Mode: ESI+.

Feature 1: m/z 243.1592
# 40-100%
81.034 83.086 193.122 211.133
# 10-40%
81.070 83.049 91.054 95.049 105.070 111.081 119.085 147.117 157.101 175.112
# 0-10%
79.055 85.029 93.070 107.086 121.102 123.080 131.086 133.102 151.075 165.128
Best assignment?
C13H23O4+; most likely C13H22O4 as [M+H]+. No structure assigned. Confidence 0.95. Retention time: 3.7 min.
Peak formulas, by exact mass: 79.055: C6H7+; 81.034: C5H5O+; 81.070: C6H9+; 83.049: C5H7O+; 83.086: C6H11+; 85.029: C4H5O2+; 91.054: C7H7+; 93.070: C7H9+; 95.049: C6H7O+; 105.070: C8H9+; 107.086: C8H11+; 111.081: C7H11O+; 119.085: C9H11+; 121.102: C9H13+; 123.080: C8H11O+; 131.086: C10H11+; 133.102: C10H13+; 147.117: C11H15+; 157.101: C12H13+; 165.128: C11H17O+; 175.112: C12H15O+; 193.122: C12H17O2+; 211.133: C12H19O3+

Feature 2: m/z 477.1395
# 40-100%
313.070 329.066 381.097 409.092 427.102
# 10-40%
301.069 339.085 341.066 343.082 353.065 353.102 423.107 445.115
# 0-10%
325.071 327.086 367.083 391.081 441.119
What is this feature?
C23H25O11+; most likely C23H24O11 as [M+H]+. No structure assigned. Confidence 1.00. Retention time: 3.4 min.
Peak formulas, by exact mass: 313.070: C17H13O6+; 325.071: C18H13O6+; 327.086: C18H15O6+; 329.066: C17H13O7+; 341.066: C18H13O7+; 343.082: C18H15O7+; 353.102: C20H17O6+; 381.097: C21H17O7+; 391.081: C22H15O7+; 409.092: C22H17O8+; 423.107: C23H19O8+; 427.102: C22H19O9+; 441.119: C23H21O9+

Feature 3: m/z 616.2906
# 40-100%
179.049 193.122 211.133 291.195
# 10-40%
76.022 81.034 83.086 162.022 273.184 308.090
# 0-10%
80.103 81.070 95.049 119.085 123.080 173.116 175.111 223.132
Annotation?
The ion is C28H46N3O10S+. Confidence 0.97. Retention time: 3.6 min.
Peak formulas, by exact mass: 76.022: C2H6NS+; 81.034: C5H5O+; 81.070: C6H9+; 83.086: C6H11+; 95.049: C6H7O+; 119.085: C9H11+; 123.080: C8H11O+; 162.022: C5H8NO3S+; 175.111: C12H15O+; 193.122: C12H17O2+; 211.133: C12H19O3+; 223.132: C13H19O3+; 291.195: C18H27O3+; 308.090: C10H18N3O6S+

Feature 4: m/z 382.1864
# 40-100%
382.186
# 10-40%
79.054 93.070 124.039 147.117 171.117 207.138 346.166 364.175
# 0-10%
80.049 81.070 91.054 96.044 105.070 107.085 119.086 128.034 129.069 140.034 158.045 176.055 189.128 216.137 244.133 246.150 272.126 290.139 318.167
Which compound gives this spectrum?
Best ion formula, uncertain: C19H28NO7+. Confidence 0.81. Retention time: 3.3 min.
Peak formulas, by exact mass: 79.054: C6H7+; 80.049: C5H6N+; 81.070: C6H9+; 91.054: C7H7+; 93.070: C7H9+; 96.044: C5H6NO+; 105.070: C8H9+; 107.085: C8H11+; 119.086: C9H11+; 124.039: C6H6NO2+; 128.034: C5H6NO3+; 129.069: C10H9+; 140.034: C6H6NO3+; 147.117: C11H15+; 158.045: C6H8NO4+; 171.117: C13H15+; 176.055: C6H10NO5+; 189.128: C13H17O+; 207.138: C13H19O2+; 244.133: C15H18NO2+; 272.126: C13H20O6+•; 290.139: C16H20NO4+; 364.175: C19H26NO6+; 382.186: C19H28NO7+ (precursor)

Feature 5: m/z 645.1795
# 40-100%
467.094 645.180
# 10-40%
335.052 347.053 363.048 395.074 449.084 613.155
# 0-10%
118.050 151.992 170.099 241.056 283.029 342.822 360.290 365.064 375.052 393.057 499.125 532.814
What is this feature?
C29H34NaO15+; most likely C29H34O15 as [M+Na]+. No structure assigned. Confidence 0.98. Retention time: 3.3 min.
Peak formulas, by exact mass: 241.056: C7H13O9+; 283.029: C8H11O11+; 335.052: C17H12NaO6+; 347.053: C18H12NaO6+; 363.048: C18H12NaO7+; 365.064: C18H14NaO7+; 393.057: C19H14NaO8+; 395.074: C19H16NaO8+; 449.084: C22H18NaO9+; 467.094: C22H20NaO10+; 499.125: C25H23O11+; 613.155: C28H30NaO14+; 645.180: C29H34NaO15+ (precursor)

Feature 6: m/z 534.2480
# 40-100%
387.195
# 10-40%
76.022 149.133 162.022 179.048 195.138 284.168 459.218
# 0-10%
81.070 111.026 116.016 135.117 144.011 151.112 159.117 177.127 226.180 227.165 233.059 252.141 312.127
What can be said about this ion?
C23H40N3O9S+; most likely C23H39N3O9S as [M+H]+. No structure assigned. Confidence 0.94. Retention time: 3.3 min.
Peak formulas, by exact mass: 76.022: C2H6NS+; 81.070: C6H9+; 111.026: C6H7S+; 116.016: C4H6NOS+; 135.117: C10H15+; 144.011: C5H6NO2S+; 149.133: C11H17+; 151.112: C10H15O+; 159.117: C12H15+; 162.022: C5H8NO3S+; 177.127: C12H17O+; 195.138: C12H19O2+; 226.180: C13H24NO2+; 227.165: C13H23O3+; 252.141: C14H22NOS+; 284.168: C15H26NO2S+; 312.127: C15H22NO4S+; 387.195: C18H31N2O5S+

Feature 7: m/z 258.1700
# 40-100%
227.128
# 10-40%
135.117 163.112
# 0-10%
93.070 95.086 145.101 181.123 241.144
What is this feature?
The ion is C13H24NO4+. Confidence 1.00. Retention time: 4.3 min.
Peak formulas, by exact mass: 93.070: C7H9+; 95.086: C7H11+; 135.117: C10H15+; 145.101: C11H13+; 163.112: C11H15O+; 181.123: C11H17O2+; 227.128: C12H19O4+; 241.144: C13H21O4+

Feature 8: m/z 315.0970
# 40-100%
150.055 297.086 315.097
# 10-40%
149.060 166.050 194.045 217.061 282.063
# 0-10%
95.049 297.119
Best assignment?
Best formula C16H14N2O5 as [M+H]+; not identified further. Retention time: 4.4 min.
Peak formulas, by exact mass: 95.049: C6H7O+; 149.060: C9H9O2+; 150.055: C8H8NO2+; 166.050: C8H8NO3+; 194.045: C9H8NO4+; 217.061: C11H9N2O3+; 282.063: C15H10N2O4+•; 297.086: C16H13N2O4+; 315.097: C16H15N2O5+ (precursor)

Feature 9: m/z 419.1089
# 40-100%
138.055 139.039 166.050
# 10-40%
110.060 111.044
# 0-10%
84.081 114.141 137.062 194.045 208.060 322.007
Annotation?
C19H19N2O9+ fits the precursor and fragments; [M+H]+ of C19H18N2O9. Structure not assigned. Retention time: 3.2 min.
Peak formulas, by exact mass: 84.081: C5H10N+; 110.060: C6H8NO+; 111.044: C6H7O2+; 138.055: C7H8NO2+; 139.039: C7H7O3+; 166.050: C8H8NO3+; 194.045: C9H8NO4+; 208.060: C10H10NO4+

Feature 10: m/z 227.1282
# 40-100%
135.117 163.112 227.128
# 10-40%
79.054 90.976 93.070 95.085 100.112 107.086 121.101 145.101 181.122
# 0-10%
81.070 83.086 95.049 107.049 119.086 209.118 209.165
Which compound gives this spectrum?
The ion is C12H19O4+. Confidence 1.00. Retention time: 3.4 min.
Peak formulas, by exact mass: 79.054: C6H7+; 81.070: C6H9+; 83.086: C6H11+; 93.070: C7H9+; 95.049: C6H7O+; 95.085: C7H11+; 107.049: C7H7O+; 107.086: C8H11+; 119.086: C9H11+; 121.101: C9H13+; 135.117: C10H15+; 145.101: C11H13+; 163.112: C11H15O+; 181.122: C11H17O2+; 209.118: C12H17O3+; 227.128: C12H19O4+ (precursor)

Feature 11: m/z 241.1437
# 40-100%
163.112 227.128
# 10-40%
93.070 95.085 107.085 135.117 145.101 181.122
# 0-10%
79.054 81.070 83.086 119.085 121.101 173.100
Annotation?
C13H21O4+; most likely C13H20O4 as [M+H]+. No structure assigned. Confidence 0.99. Retention time: 4.3 min.
Peak formulas, by exact mass: 79.054: C6H7+; 81.070: C6H9+; 83.086: C6H11+; 93.070: C7H9+; 95.085: C7H11+; 107.085: C8H11+; 119.085: C9H11+; 121.101: C9H13+; 135.117: C10H15+; 145.101: C11H13+; 163.112: C11H15O+; 181.122: C11H17O2+; 227.128: C12H19O4+

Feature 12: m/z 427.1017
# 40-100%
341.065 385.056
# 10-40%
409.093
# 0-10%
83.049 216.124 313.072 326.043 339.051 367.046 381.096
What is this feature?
The ion is C22H19O9+. Confidence 0.99. Retention time: 4.1 min.
Peak formulas, by exact mass: 83.049: C5H7O+; 313.072: C17H13O6+; 339.051: C18H11O7+; 341.065: C18H13O7+; 367.046: C19H11O8+; 381.096: C21H17O7+; 385.056: C19H13O9+; 409.093: C22H17O8+

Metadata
Organism or sample type: Zea mays, Bacillus subtilis
Acquired on: Q-Exactive
Study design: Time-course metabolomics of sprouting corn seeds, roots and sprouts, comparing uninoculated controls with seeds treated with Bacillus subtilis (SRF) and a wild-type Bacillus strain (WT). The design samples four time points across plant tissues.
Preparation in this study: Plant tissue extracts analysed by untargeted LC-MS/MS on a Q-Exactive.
Time: time point T2
Material: sprout
Title: Corn Time Laps II
